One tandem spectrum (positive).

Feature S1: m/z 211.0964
105.0340  58 "C7H5O+ (C4H10O3 lost)" / 133.0494  8 "C5H9O4+ (C6H6 lost)" / 138.0327  9 / 143.0031  9 / 148.1096  10 / 149.0594  100 "C9H9O2+ (C2H6O2 lost)" / 150.0623  13 / 151.1447  8 / 153.0467  9 / 165.1299  8 / 179.0069  9 / 181.0877  10 "C10H13O3+ (CH2O lost)" / 183.0814  9 / 189.0992  15 / 193.1272  17 / 195.1007  14 / 201.0908  16 / 209.1123  12
What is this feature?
Composition C11H15O4+; not identified further. Retention 229 s.
Ranked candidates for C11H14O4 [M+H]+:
- 2-(2-Hydroxyethoxy)ethyl benzoate, O=C(OCCOCCO)c1ccccc1 (0.38)
- something else (0.62)

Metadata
Organism or sample type: Homo sapiens
Acquired on: maXis (Bruker Daltonics maXis series)
Preparation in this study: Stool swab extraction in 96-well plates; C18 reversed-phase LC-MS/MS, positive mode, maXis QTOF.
Material: human stool
Project: High/Low Biomass Swab/Extraction Study - C18-LC-MS/MS - Positive polarity
